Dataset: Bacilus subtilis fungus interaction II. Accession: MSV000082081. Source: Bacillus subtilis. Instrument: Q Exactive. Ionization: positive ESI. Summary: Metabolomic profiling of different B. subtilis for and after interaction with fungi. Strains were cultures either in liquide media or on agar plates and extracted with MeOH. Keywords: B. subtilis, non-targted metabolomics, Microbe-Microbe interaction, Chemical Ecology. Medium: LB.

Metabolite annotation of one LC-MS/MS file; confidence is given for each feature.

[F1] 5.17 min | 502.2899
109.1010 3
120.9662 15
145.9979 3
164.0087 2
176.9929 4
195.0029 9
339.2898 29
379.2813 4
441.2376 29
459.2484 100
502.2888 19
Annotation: Lipid LPE 18:1 (C23H46NO7P, [M+Na]+), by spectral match.
Annotated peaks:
  502.2888 C23H46NNaO7P+ precursor
  459.2484 C21H41NaO7P+ (loss of C2H5N)
  441.2376 C21H39NaO6P+ (loss of C2H7NO)
  379.2813 C21H40NaO4+
  339.2898 C21H39O3+
  195.0029 C3H9NaO6P+
  176.9929 C3H7NaO5P+
  164.0087 C2H8NNaO4P+
  145.9979 C2H6NNaO3P+

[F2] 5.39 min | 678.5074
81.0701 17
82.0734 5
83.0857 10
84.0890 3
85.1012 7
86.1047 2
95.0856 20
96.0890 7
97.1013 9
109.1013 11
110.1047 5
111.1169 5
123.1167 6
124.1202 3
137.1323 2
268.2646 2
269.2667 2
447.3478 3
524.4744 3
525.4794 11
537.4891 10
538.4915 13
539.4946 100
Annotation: Composition C36H73NO8P+; not identified further. Confidence 0.99.
Annotated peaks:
  537.4891 C34H65O4+
  123.1167 C9H15+
  111.1169 C8H15+
  109.1013 C8H13+
  97.1013 C7H13+
  95.0856 C7H11+
  85.1012 C6H13+
  83.0857 C6H11+
  81.0701 C6H9+

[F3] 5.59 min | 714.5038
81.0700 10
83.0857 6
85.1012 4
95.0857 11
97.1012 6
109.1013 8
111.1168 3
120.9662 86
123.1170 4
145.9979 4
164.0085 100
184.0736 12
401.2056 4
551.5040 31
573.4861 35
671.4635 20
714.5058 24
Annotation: Composition C37H74NNaO8P+; not identified further. Confidence 0.98.
Annotated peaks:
  714.5058 C37H74NNaO8P+ precursor
  671.4635 C35H69NaO8P+ (loss of C2H5N)
  573.4861 C35H66NaO4+
  401.2056 C18H35NaO6P+
  164.0085 C2H8NNaO4P+
  123.1170 C9H15+
  109.1013 C8H13+
  97.1012 C7H13+
  95.0857 C7H11+
  85.1012 C6H13+
  83.0857 C6H11+
  81.0700 C6H9+

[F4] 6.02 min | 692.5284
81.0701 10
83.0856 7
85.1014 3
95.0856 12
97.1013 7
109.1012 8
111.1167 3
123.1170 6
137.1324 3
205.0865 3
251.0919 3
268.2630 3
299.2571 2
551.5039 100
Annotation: Composition C37H75NO8P+; not identified further. Likely class: Glycerophospholipids. Confidence 1.00.
Annotated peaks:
  551.5039 C35H67O4+
  123.1170 C9H15+
  109.1012 C8H13+
  97.1013 C7H13+
  95.0856 C7H11+
  83.0856 C6H11+
  81.0701 C6H9+

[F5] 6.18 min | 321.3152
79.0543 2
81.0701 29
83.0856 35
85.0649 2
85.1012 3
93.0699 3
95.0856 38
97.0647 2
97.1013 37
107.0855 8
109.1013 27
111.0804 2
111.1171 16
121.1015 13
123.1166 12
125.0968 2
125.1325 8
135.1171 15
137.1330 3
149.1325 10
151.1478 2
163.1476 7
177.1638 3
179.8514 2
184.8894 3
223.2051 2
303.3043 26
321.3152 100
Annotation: Composition C22H41O+; not identified further. Confidence 1.00.
Annotated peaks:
  321.3152 C22H41O+ precursor
  303.3043 C22H39+ (loss of H2O)
  223.2051 C15H27O+ (loss of C7H14)
  177.1638 C13H21+
  163.1476 C12H19+
  151.1478 C11H19+
  149.1325 C11H17+
  137.1330 C10H17+
  135.1171 C10H15+
  125.1325 C9H17+
  125.0968 C8H13O+
  123.1166 C9H15+
  121.1015 C9H13+
  111.1171 C8H15+
  111.0804 C7H11O+
  109.1013 C8H13+
  107.0855 C8H11+
  97.1013 C7H13+
  97.0647 C6H9O+
  95.0856 C7H11+
  93.0699 C7H9+
  85.1012 C6H13+
  85.0649 C5H9O+
  83.0856 C6H11+
  81.0701 C6H9+
  79.0543 C6H7+

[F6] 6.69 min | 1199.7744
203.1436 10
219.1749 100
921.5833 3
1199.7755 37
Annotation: [M+Na]+ of C73H108O12: Antioxidant 1010, CC(C)(C)c1cc(CCC(=O)OCC(COC(=O)CCc2cc(C(C)(C)C)c(O)c(C(C)(C)C)c2)(COC(=O)CCc2cc(C(C)(C)C)c(O)c(C(C)(C)C)c2)COC(=O)CCc2cc(C(C)(C)C)c(O)c(C(C)(C)C)c2)cc(C(C)(C)C)c1O. Confidence 0.95.
Structure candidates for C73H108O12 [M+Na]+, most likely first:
  Antioxidant 1010, CC(C)(C)c1cc(CCC(=O)OCC(COC(=O)CCc2cc(C(C)(C)C)c(O)c(C(C)(C)C)c2)(COC(=O)CCc2cc(C(C)(C)C)c(O)c(C(C)(C)C)c2)COC(=O)CCc2cc(C(C)(C)C)c(O)c(C(C)(C)C)c2)cc(C(C)(C)C)c1O: 95%
  other: 5%
Annotated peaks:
  1199.7755 C73H108NaO12+ precursor
  219.1749 C15H23O+
  203.1436 C14H19O+
